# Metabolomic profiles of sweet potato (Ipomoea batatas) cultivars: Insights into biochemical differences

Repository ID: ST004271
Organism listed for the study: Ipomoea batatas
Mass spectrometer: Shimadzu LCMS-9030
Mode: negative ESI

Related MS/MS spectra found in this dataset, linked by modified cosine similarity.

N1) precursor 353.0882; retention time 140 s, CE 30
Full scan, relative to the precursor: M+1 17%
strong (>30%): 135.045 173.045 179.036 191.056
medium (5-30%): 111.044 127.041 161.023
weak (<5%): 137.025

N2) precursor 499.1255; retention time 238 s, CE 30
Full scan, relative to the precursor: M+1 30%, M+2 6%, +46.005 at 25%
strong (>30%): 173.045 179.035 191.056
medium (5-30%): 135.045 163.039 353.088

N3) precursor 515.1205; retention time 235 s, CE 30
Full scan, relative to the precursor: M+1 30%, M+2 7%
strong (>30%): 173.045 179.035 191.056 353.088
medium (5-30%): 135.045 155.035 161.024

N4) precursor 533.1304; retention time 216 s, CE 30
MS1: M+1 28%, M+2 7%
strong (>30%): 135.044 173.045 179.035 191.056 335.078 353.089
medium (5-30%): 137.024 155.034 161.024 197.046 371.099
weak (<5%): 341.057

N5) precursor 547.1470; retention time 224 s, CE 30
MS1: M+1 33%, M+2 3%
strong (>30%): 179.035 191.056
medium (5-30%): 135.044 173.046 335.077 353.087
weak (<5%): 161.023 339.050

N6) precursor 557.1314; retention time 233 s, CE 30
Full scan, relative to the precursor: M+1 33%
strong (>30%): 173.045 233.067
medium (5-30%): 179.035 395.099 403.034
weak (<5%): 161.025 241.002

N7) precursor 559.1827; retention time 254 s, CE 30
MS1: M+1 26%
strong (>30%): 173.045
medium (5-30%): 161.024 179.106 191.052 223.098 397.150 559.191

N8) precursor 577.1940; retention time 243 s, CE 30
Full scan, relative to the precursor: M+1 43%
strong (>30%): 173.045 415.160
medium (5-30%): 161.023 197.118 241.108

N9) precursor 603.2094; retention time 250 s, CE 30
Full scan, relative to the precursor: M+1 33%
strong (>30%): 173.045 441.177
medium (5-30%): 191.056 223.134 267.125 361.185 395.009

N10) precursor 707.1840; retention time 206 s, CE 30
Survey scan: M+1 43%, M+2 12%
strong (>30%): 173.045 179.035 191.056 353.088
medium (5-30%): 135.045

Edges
N3 = N2 +O (15.995)
N10 = N3 +C7H12O6 (192.064)
N5 = N3 +CH4O (32.026)
N6 = N3 +C2H2O (42.011)
N9 = N3 +C5H12O (88.089)
N8 = N3 +C3H10O (62.073)
N4 = N3 +H2O (18.010)
N3 = N1 +C9H6O3 (162.032)
N7 = N3 +C3H8 (44.062)

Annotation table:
N3: Level 2: 3,4-di-O-caffeoylquinic acid | C25H24O12 | [M-H]- | O=C(C=Cc1ccc(O)c(O)c1)OC1CC(O)(C(=O)O)CC(O)C1OC(=O)C=Cc1ccc(O)c(O)c1 Ambiguous: Isochlorogenic acid A (O=C(C=Cc1ccc(O)c(O)c1)OC1CC(O)(C(=O)O)CC(OC(=O)C=Cc2ccc(O)c(O)c2)C1O) fits too.
N2: C25H23O11-; most likely C25H24O11 as [M-H]-. No structure assigned. Likely class: Organooxygen compounds.
N10: The ion is C32H35O18-.
N5: C26H27O13-; most likely C26H28O13 as [M-H]-. No structure assigned. Likely class: Organooxygen compounds.
N6: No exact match. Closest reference: 3,4-di-O-caffeoylquinic acid, O=C(C=Cc1ccc(O)c(O)c1)OC1CC(O)(C(=O)O)CC(O)C1OC(=O)C=Cc1ccc(O)c(O)c1 ([M-H]- 515.1195), shifted by +42.0106 (+C2H2O). Ion C27H25O13-, neutral C27H26O13. The link is tentative.
N9: C30H35O13- fits the precursor and fragments; [M-H]- of C30H36O13. Structure not assigned.
N8: C28H33O13-; most likely C28H34O13 as [M-H]-. No structure assigned.
N4: The ion is C25H25O13-. Likely class: Organooxygen compounds.
N1: The ion is C16H17O9-. Likely class: Cinnamic acids and derivatives.
N7: C28H31O12-; most likely C28H32O12 as [M-H]-. No structure assigned.
